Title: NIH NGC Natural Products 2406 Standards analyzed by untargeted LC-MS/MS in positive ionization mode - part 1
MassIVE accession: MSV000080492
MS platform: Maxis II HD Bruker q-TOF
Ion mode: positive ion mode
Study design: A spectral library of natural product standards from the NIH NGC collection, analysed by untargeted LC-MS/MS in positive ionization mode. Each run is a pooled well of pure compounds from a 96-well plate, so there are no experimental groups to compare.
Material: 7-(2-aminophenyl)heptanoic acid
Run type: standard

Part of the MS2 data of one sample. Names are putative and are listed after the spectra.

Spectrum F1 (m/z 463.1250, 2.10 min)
343.0782 100 "C18H15O7+ (loss of C4H8O4)",
313.0697 92 "C17H13O6+ (loss of C5H10O5)",
463.1225 77 "C22H23O11+ precursor",
427.1010 58 "C22H19O9+ (loss of 2 H2O)",
445.1139 58 "C22H21O10+ (loss of H2O)",
283.0571 47 "C16H11O5+ (loss of C6H12O6)",
299.0523 46 "C16H11O6+ (loss of C6H12O5)",
397.0912 36 "C21H17O8+ (loss of CH6O3)",
344.0817 34,
409.0863 33,
353.1023 30 "C20H17O6+ (loss of C2H6O5)",
314.0797 29,
367.0791 28 "C20H15O7+ (loss of C2H8O4)",
298.0465 24,
282.0484 24,
381.0928 21 "C21H17O7+ (loss of CH6O4)",
254.0519 18,
327.0863 18 "C18H15O6+ (loss of C4H8O5)",
355.0774 17 "C19H15O7+ (loss of C3H8O4)",
428.1037 17,
271.0580 16 "C15H11O5+ (loss of C7H12O6)",
299.1847 16,
338.0754 15,
354.0966 12,
297.0749 12 "C17H13O5+ (loss of C5H10O6)",
352.0530 12,
165.0194 11 "C8H5O4+",
339.0883 11,
284.0515 10,
328.0524 10,
312.0596 9,
385.0814 9,
138.0348 8,
195.0278 8 "C9H7O5+",
340.0482 8,
311.1033 8
Spectrum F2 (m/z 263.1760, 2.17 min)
263.1729 100 "C15H23N2O2+ precursor",
106.0662 39 "C7H8N+ (loss of C8H15NO2)",
132.0816 21 "C9H10N+ (loss of C6H13NO2)",
203.1547 19 "C13H19N2+ (loss of C2H4O2)",
130.0655 16 "C9H8N+ (loss of C6H15NO2)",
186.1275 15 "C13H16N+ (loss of C2H7NO2)",
245.1671 14 "C15H21N2O+ (loss of H2O)",
158.9518 13,
133.0573 12,
159.0445 12,
246.1457 12,
184.0849 10,
144.0825 10 "C10H10N+ (loss of C5H13NO2)",
210.1180 10,
145.0867 9,
213.0460 8,
111.0475 8,
131.0759 7,
141.0720 7,
170.1028 7,
122.0658 6,
119.0594 6 "C7H7N2+ (loss of C8H16O2)",
118.0660 6 "C8H8N+ (loss of C7H15NO2)",
91.0511 6 "C2H7N2O2+ (loss of C13H16)",
228.1358 6 "C15H18NO+ (loss of H2O + NH3)",
133.0838 6,
204.0734 6,
223.0259 6,
105.0419 5,
158.0988 5,
143.0400 4,
233.0141 4,
160.9911 4
Spectrum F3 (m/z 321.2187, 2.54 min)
106.0645 100 "C7H8N+",
204.1389 39 "C13H18NO+ (loss of C5H11NO2)",
186.1249 31,
72.0803 16 "C4H10N+",
275.2104 10 "C17H27N2O+ (loss of CH2O2)",
118.0855 9 "C5H12NO2+",
144.0783 9,
205.1423 9,
118.0653 9 "C8H8N+",
130.0635 7 "C9H8N+ (loss of C9H21NO3)",
105.0428 7,
107.0726 5,
180.9846 5,
132.0801 5 "C9H10N+ (loss of C9H19NO3)",
158.0934 5,
187.1284 5,
157.0889 4,
91.0548 3,
120.0791 3,
119.0584 2,
83.0853 2,
243.1740 2,
106.0386 2,
107.0500 2,
145.0852 2,
77.0397 2,
216.1321 2,
282.0025 2,
156.0786 2,
166.1579 2,
143.0696 2,
117.0695 2,
257.1525 2,
304.1786 2,
79.0567 2,
259.1845 1

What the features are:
F1 (463.1250): Composition C22H23O11+; not identified further. Class: Flavonoids.
F2 (263.1760): C15H23N2O2+; most likely C15H22N2O2 as [M+H]+. No structure assigned.
F3 (321.2187): C18H29N2O3+; most likely C18H28N2O3 as [M+H]+. No structure assigned.
